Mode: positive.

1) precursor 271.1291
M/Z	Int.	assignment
121.0761	35	C7H9N2+
131.0586	26
133.0760	60	C8H9N2+
134.0841	24	C8H10N2+•
145.0759	62	C9H9N2+
147.0917	69	C9H11N2+
159.0906	55	C10H11N2+
161.1070	53	C10H13N2+
163.0869	40	C9H11N2O+
175.0868	100	C10H11N2O+ (C2H8O4 lost)
177.1005	31
187.0865	41	C11H11N2O+ (CH8O4 lost)
189.1021	84	C11H13N2O+ (CH6O4 lost)
193.0963	28	C10H13N2O2+ (C2H6O3 lost)
205.0980	26
207.1132	25	C11H15N2O2+ (CH2O2 + H2O lost)
217.0975	36	C12H13N2O2+ (3 H2O lost)
219.1135	30
223.1074	32	C11H15N2O3+ (CH4O2 lost)
235.1074	26	C12H15N2O3+ (2 H2O lost)
253.1191	29	C12H17N2O4+ (H2O lost)
271.1295	30
Which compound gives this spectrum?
Ion C12H19N2O5+, likely [M+H]+ of C12H18N2O5; structure open. RT = 24 s.
Chance of each structure: OCC(O)C=Cc1cnc(CC(O)C(O)CO)cn1 as [M+H]+: 0.43; 4-[6-(2,3,4-trihydroxybutyl)pyrazin-2-yl]butane-1,2,3-triol, OCC(O)C(O)Cc1cncc(CC(O)C(O)CO)n1 as [M+H-H2O]+: 0.06; something else: 0.51

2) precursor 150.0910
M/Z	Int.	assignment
80.0500	13	C5H6N+ (C4H6O lost)
81.0345	15
81.0569	3
92.0514	4
93.0579	7	C6H7N+•
104.0482	2
107.0738	3
108.0449	25	C6H6NO+ (C3H6 lost)
109.0525	37	C6H7NO+•
110.0594	8	C6H8NO+ (C3H4 lost)
120.0451	17	C7H6NO+ (C2H6 lost)
122.0603	17	C7H8NO+ (C2H4 lost)
126.0543	18
132.0443	3
132.0801	3	C9H10N+ (H2O lost)
134.0587	16
135.0671	5	C8H9NO+•
141.0391	2
148.0688	3
150.0913	100	C9H12NO+ precursor
Identity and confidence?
The ion is C9H12NO+. RT = 26 s

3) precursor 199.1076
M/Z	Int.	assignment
107.0609	12	C6H7N2+ (C3H8O3 lost)
108.0682	45	C6H8N2+•
109.0757	81	C6H9N2+ (C3H6O3 lost)
110.0817	5
111.0547	5	C5H7N2O+ (C4H8O2 lost)
118.0636	5
120.0681	9
121.0756	79	C7H9N2+ (C2H6O3 lost)
122.0816	11
125.0707	22	C6H9N2O+ (C3H6O2 lost)
132.0692	6
133.0759	76	C8H9N2+ (CH6O3 lost)
134.0825	11
135.0914	100	C8H11N2+ (CH2O2 + H2O lost)
136.0942	5
137.0707	17	C7H9N2O+ (C2H6O2 lost)
138.0772	5
145.0756	21	C9H9N2+ (3 H2O lost)
151.0876	11
163.0864	55	C9H11N2O+ (2 H2O lost)
181.0966	9	C9H13N2O2+ (H2O lost)
199.1078	9	C9H15N2O3+ precursor
Annotation?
Ion C9H15N2O3+, likely [M+H]+ of C9H14N2O3; structure open. Likely class: Diazines. RT = 27 s.
Chance of each structure for C9H14N2O3 [M+H]+: 2-Methyl-3-(2',3',4'-trihydroxybutyl)pyrazine, Cc1nccnc1CC(O)C(O)CO: 0.36; 4-(6-methylpyrazin-2-yl)butane-1,2,3-triol, Cc1cncc(CC(O)C(O)CO)n1: 0.17; something else: 0.47

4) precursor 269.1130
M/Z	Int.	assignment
110.0615	6
112.0741	6
114.0552	54	C5H8NO2+
122.0608	7	C7H8NO+
131.0588	10
139.0868	34	C7H11N2O+
140.0720	16
142.0861	42	C7H12NO2+
150.0924	6
151.0869	7	C8H11N2O+
159.0925	5
164.0712	6	C9H10NO2+
165.1035	6
169.0957	11
177.1015	6	C10H13N2O+ (C2H4O4 lost)
183.1121	23	C9H15N2O2+ (C3H2O3 lost)
193.0955	11
197.0908	20	C9H13N2O3+ (C3H4O2 lost)
211.1067	100	C10H15N2O3+ (C2H2O2 lost)
212.1110	8
223.1077	13	C11H15N2O3+ (CH2O2 lost)
269.1115	7	C12H17N2O5+ precursor
Identity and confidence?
Ion formula probably C12H17N2O5+. RT = 29 s

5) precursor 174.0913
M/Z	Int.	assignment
81.0339	8	C5H5O+ (C6H7N lost)
91.0555	2
92.0499	3	C6H6N+ (C5H6O lost)
93.0576	3
94.0654	4	C6H8N+ (C5H4O lost)
103.0534	2
106.0663	2
107.0728	16	C7H9N+•
115.0564	2
120.0816	2
125.0464	10
130.0651	8	C9H8N+ (C2H4O lost)
131.0718	12	C9H9N+•
132.0794	7
144.0803	54	C10H10N+ (CH2O lost)
145.0845	6
146.0961	8	C10H12N+ (CO lost)
158.0618	2
174.0912	100	C11H12NO+ precursor
Which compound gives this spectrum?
The ion is C11H12NO+. RT = 36 s

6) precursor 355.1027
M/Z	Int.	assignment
117.0332	4	C8H5O+
135.0437	16	C8H7O2+
145.0278	12	C9H5O2+
163.0387	100
164.0422	7
What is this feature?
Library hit: Chlorogenic Acid; C16H18O9; [M+H]+; O=C(C=Cc1ccc(O)c(O)c1)OC1CC(O)(C(=O)O)CC(O)C1O. Could also be Cryptochlorogenic acid (O=C(C=Cc1ccc(O)c(O)c1)OC1C(O)CC(O)(C(=O)O)CC1O). RT = 38 s

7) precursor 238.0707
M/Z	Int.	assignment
109.0284	4	C6H5O2+
118.0668	14
119.0508	5
122.0603	12	C7H8NO+
134.0582	9
135.0476	9
136.0387	16	C7H6NO2+
145.0277	5	C9H5O2+ (C2H7NO3 lost)
146.0599	23	C9H8NO+ (C2H4O4 lost)
147.0443	21	C9H7O2+ (C2H5NO3 lost)
148.0378	9
148.0768	4
152.0686	4
162.0558	5
163.0402	14
164.0705	74	C9H10NO2+ (C2H2O3 lost)
174.0566	20
192.0649	100	C10H10NO3+ (CH2O2 lost)
192.1008	11
193.0699	6
231.0158	4
238.0678	5	C11H12NO5+ precursor
Annotation?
Ion C11H12NO5+, likely [M+H]+ of C11H11NO5; structure open. RT = 38 s

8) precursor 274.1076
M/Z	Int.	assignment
198.0525	3
213.0770	5
216.0656	9	C12H10NO3+ (C3H6O lost)
226.0491	3	C13H8NO3+ (C2H8O lost)
241.0725	4
244.0604	11	C13H10NO4+ (C2H6 lost)
245.0648	5
258.0750	5	C14H12NO4+ (CH4 lost)
259.0840	75	C14H13NO4+•
260.0871	8
272.1281	3
274.1073	100	C15H16NO4+ precursor
Annotation?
Ion C15H16NO4+, likely [M+H]+ of C15H15NO4; structure open. RT = 38 s

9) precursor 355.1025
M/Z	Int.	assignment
117.0328	5	C8H5O+
135.0438	18	C8H7O2+
145.0283	14	C9H5O2+
163.0387	100
164.0422	7
What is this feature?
[M+H]+ of Chlorogenic Acid (C16H18O9); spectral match. O=C(C=Cc1ccc(O)c(O)c1)OC1CC(O)(C(=O)O)CC(O)C1O Ambiguous: Cryptochlorogenic acid (O=C(C=Cc1ccc(O)c(O)c1)OC1C(O)CC(O)(C(=O)O)CC1O) fits too. RT = 39 s

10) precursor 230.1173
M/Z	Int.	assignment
172.0763	6	C11H10NO+ (C3H6O lost)
200.0708	38	C12H10NO2+ (C2H6 lost)
201.0728	4
215.0940	100	C13H13NO2+•
216.0980	8
230.1172	59	C14H16NO2+ precursor
Identity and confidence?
Ion C14H16NO2+, likely [M+H]+ of C14H15NO2; structure open. RT = 41 s

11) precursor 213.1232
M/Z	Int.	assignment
80.0499	5	C5H6N+
107.0615	5
109.0707	7
121.0747	25
122.0839	41	C7H10N2+•
123.0918	100	C7H11N2+ (C3H6O3 lost)
124.0962	10
133.0792	5
134.0835	8
135.0915	64	C8H11N2+ (C2H6O3 lost)
136.0985	5
139.0855	9	C7H11N2O+ (C3H6O2 lost)
147.0900	28
148.0964	13	C6H14NO3+ (C4H3N lost)
149.1076	50	C9H13N2+ (CH2O2 + H2O lost)
151.0851	12
152.0715	5
152.0940	6
159.0939	6
177.1015	25	C10H13N2O+ (2 H2O lost)
195.1128	10	C10H15N2O2+ (H2O lost)
213.1226	10	C10H17N2O3+ precursor
Annotation?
Ion C10H17N2O3+, likely [M+H]+ of C10H16N2O3; structure open. RT = 42 s.
Chance of each structure for C10H16N2O3 [M+H]+: 4-(5,6-dimethylpyrazin-2-yl)butane-1,2,3-triol, Cc1ncc(CC(O)C(O)CO)nc1C: 0.13; Cc1cnc(C)c(CC(O)C(O)CO)n1 (in silico): 0.06; Cc1cnc(CC(O)C(O)CO)c(C)n1 (in silico): 0.03; something else: 0.78

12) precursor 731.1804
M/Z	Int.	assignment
163.0388	29
164.0414	4
185.0205	7	C9H6NaO3+
215.0522	12	C7H12NaO6+
359.0752	7
377.0844	100
378.0876	20
379.0923	4
Which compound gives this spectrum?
The ion is C32H36NaO18+. RT = 51 s

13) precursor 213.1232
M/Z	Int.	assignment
107.0598	22	C6H7N2+
108.0676	21	C6H8N2+•
109.0704	8
120.0676	20	C7H8N2+•
121.0747	19
122.0825	42
123.0915	100	C7H11N2+ (C3H6O3 lost)
124.0946	9
132.0689	17	C8H8N2+•
133.0762	17	C8H9N2+ (C2H8O3 lost)
134.0844	34	C8H10N2+•
135.0915	90	C8H11N2+ (C2H6O3 lost)
136.0972	10
139.0853	11
147.0918	52	C9H11N2+ (CH6O3 lost)
149.1078	89	C9H13N2+ (CH2O2 + H2O lost)
151.0868	21	C8H11N2O+ (C2H6O2 lost)
159.0910	11	C10H11N2+ (3 H2O lost)
165.1001	10
177.1023	53	C10H13N2O+ (2 H2O lost)
195.1138	12
213.1232	15	C10H17N2O3+ precursor
Best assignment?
Ion C10H17N2O3+, likely [M+H]+ of C10H16N2O3; structure open. Likely class: Diazines. RT = 59 s.
Chance of each structure for C10H16N2O3 [M+H]+: 4-(5,6-dimethylpyrazin-2-yl)butane-1,2,3-triol, Cc1ncc(CC(O)C(O)CO)nc1C: 0.13; Cc1cnc(C)c(CC(O)C(O)CO)n1 (in silico): 0.06; Cc1cnc(CC(O)C(O)CO)c(C)n1 (in silico): 0.03; something else: 0.78

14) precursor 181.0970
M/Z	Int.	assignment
107.0592	4
108.0674	3
109.0528	4
118.0516	4
121.0762	58	C7H9N2+ (C2H4O2 lost)
122.0832	17	C7H10N2+•
125.0714	3
126.0425	3
133.0758	100	C8H9N2+ (CH4O2 lost)
134.0803	5
135.0912	7	C8H11N2+ (CH2O2 lost)
145.0748	4
149.0697	3
150.0791	4
163.0881	4
Which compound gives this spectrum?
The ion is C9H13N2O2+. RT = 60 s

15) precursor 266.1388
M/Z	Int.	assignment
117.0330	5	C8H5O+
135.0440	18	C8H7O2+ from *C=Cc1ccc(O)c(O)c1
145.0280	14	C9H5O2+
163.0386	100
164.0412	7
207.0649	95	C11H11O4+ from *CCOC(=O)C=Cc1ccc(O)c(O)c1
208.0677	7
Annotation?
[M]+ of Caffeoylcholine (C14H20NO4); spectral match. C[N+](C)(C)CCOC(=O)C=Cc1ccc(O)c(O)c1. RT = 62 s

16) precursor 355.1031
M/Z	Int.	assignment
89.0388	4	C7H5+
107.0496	4	C7H7O+
117.0334	7	C8H5O+
135.0432	21	C8H7O2+
139.0373	6
145.0288	20	C9H5O2+
163.0389	100
164.0403	12
183.1138	4
212.1062	4
Identity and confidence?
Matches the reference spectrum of Chlorogenic Acid. Formula C16H18O9, ion [M+H]+, structure C(=CC(=O)OC1CC(O)(C(=O)O)CC(O)C1O)c1ccc(O)c(O)c1. Could also be Cryptochlorogenic acid (O=C(C=Cc1ccc(O)c(O)c1)OC1C(O)CC(O)(C(=O)O)CC1O). RT = 66 s

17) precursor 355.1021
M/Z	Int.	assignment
117.0347	12
135.0446	15	C8H7O2+
145.0262	19
163.0388	100
164.0424	6
195.0574	5
What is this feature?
C16H18O9, seen as [M+H]+. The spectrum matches Chlorogenic Acid, O=C(C=Cc1ccc(O)c(O)c1)OC1CC(O)(C(=O)O)CC(O)C1O (MSI level 2). The spectrum does not separate it from Cryptochlorogenic acid (O=C(C=Cc1ccc(O)c(O)c1)OC1C(O)CC(O)(C(=O)O)CC1O). RT = 69 s

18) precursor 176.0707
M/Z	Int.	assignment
79.0553	5
81.0348	26
96.0441	5	C5H6NO+ (C5H4O lost)
103.0529	7
106.0645	6	C7H8N+ (C3H2O2 lost)
107.0723	15	C7H9N+•
108.0447	16	C6H6NO+ (C4H4O lost)
109.0516	12	C6H7NO+•
118.0642	5	C8H8N+ (C2H2O2 lost)
120.0802	39	C8H10N+ (C2O2 lost)
121.0843	4
127.0268	14
130.0650	4	C9H8N+ (CH2O2 lost)
131.0466	4
132.0810	10	C9H10N+ (CO2 lost)
133.0523	18	C8H7NO+•
134.0595	54	C8H8NO+ (C2H2O lost)
146.0589	32	C9H8NO+ (CH2O lost)
147.0660	6
148.0767	12
148.1124	5
176.0708	100	C10H10NO2+ precursor
What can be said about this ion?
The ion is C10H10NO2+. RT = 80 s

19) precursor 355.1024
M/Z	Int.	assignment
117.0339	6	C8H5O+
135.0439	20	C8H7O2+
145.0281	14	C9H5O2+
163.0388	100
164.0424	7
165.0530	4
Best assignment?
Level 2: Chlorogenic Acid | C16H18O9 | [M+H]+ | O=C(C=Cc1ccc(O)c(O)c1)OC1CC(O)(C(=O)O)CC(O)C1O The spectrum does not separate it from Cryptochlorogenic acid (O=C(C=Cc1ccc(O)c(O)c1)OC1C(O)CC(O)(C(=O)O)CC1O). RT = 90 s

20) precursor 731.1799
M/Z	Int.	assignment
163.0386	21
215.0516	6	C7H12NaO6+
359.0728	4
374.0782	4
377.0851	100
378.0879	19
379.0930	6
405.0699	3
585.1163	3
What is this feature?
The ion is C32H36NaO18+. RT = 93 s

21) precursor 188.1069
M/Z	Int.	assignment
94.0649	10	C6H8N+ (C6H6O lost)
95.0491	8	C6H7O+ (C6H7N lost)
106.0650	4	C7H8N+ (C5H6O lost)
107.0505	4
107.0729	37	C7H9N+•
125.0430	6
131.0727	7
132.0763	7
144.0807	76	C10H10N+ (C2H4O lost)
145.0872	16
146.0604	9	C9H8NO+ (C3H6 lost)
147.0657	6
158.0602	4	C10H8NO+ (C2H6 lost)
158.0951	4
160.0789	5
172.0740	8
188.1065	100	C12H14NO+ precursor
Best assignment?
The ion is C12H14NO+. RT = 98 s

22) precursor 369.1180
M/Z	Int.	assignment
117.0331	10	C8H5O+
135.0423	4
145.0282	66	C9H5O2+
146.0308	6
149.0592	21	C9H9O2+
163.0385	42
164.0421	7
177.0542	100	C10H9O3+
178.0574	7
192.0866	30
193.0913	4
195.0645	6	C10H11O4+
238.0941	10
Best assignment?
[M+H]+ of C17H20O9: 3-O-Feruloylquinic acid, COc1cc(C=CC(=O)OC2CC(O)(C(=O)O)CC(O)C2O)ccc1O, or an isomer much like it. RT = 104 s.
Chance of each structure for C17H20O9 [M+H]+: 3-O-Feruloylquinic acid, COc1cc(C=CC(=O)OC2CC(O)(C(=O)O)CC(O)C2O)ccc1O: 0.34; COc1ccc(C=CC(=O)OC2CC(O)(C(=O)O)CC(O)C2O)cc1O: 0.08; 4-Feruloylquinic acid, COc1cc(C=CC(=O)OC2C(O)CC(O)(C(=O)O)CC2O)ccc1O: 0.04; something else: 0.54

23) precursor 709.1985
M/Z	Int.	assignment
163.0376	33
164.0410	4
217.0696	5	C9H13O6+
251.0687	4
255.0629	20
256.0732	5
269.0799	9	C16H13O4+
270.0835	4
283.0608	47	C16H11O5+
284.0630	12
295.0594	100	C17H11O5+
296.0609	16
297.0745	5	C17H13O5+
301.0718	11	C16H13O6+
313.0704	15	C17H13O6+
314.0702	4
325.0691	21	C18H13O6+
326.0721	7
343.0811	8	C18H15O7+
344.0832	4
517.1341	7	C25H25O12+
518.1483	4
Best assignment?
The ion is C32H37O18+. RT = 105 s

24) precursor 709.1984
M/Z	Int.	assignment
137.0231	4
163.0385	32
164.0441	3
217.0714	7	C9H13O6+
233.0488	4	C5H13O10+
251.0736	3
255.0696	6	C8H15O9+
256.0675	4
269.0808	7	C16H13O4+
283.0597	36	C16H11O5+
284.0655	9
295.0601	100	C17H11O5+
296.0647	23
297.0695	4
301.0653	8
313.0704	26	C17H13O6+
325.0716	28	C18H13O6+
326.0747	8
343.0851	7	C11H19O12+
407.0995	3
499.1226	4
517.1324	6	C25H25O12+
Best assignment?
The ion is C32H37O18+. RT = 107 s

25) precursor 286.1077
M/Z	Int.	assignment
174.0914	5	C11H12NO+
186.0914	6	C12H12NO+
187.0997	16	C12H13NO+•
188.0701	4	C11H10NO2+ (C5H6O2 lost)
214.0852	14	C13H12NO2+ (C3H4O2 lost)
215.0883	6
230.1179	7	C14H16NO2+ (C2O2 lost)
245.0672	8	C13H11NO4+•
258.1112	7	C15H16NO3+ (CO lost)
284.0916	6
284.1268	5
286.1071	100	C16H16NO4+ precursor
Annotation?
Ion formula probably C16H16NO4+. RT = 108 s.
Chance of each structure for C16H15NO4 [M+H]+: COc1cccc(-c2onc3c2C(=O)C(=O)C(C)(C)C3)c1: 0.17; COc1cccc(-c2noc3c2C(=O)C(=O)C(C)(C)C3)c1: 0.07; CC1=CC(C)(C)N2C(=O)C(=O)c3c4c(cc1c32)OCCO4: 0.06; something else: 0.70

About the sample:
Source given for the study: food metagenome
MS platform: maXis
Preparation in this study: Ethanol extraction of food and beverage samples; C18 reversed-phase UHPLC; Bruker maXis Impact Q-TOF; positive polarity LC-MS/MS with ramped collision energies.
This injection: method: C18 RP-UHPLC, Bruker maXis Impact Q-TOF, positive mode LC-MS/MS; material: food and beverage; extract: ethanol
Data set: Global Foodomics dataset 3500
Keywords: food
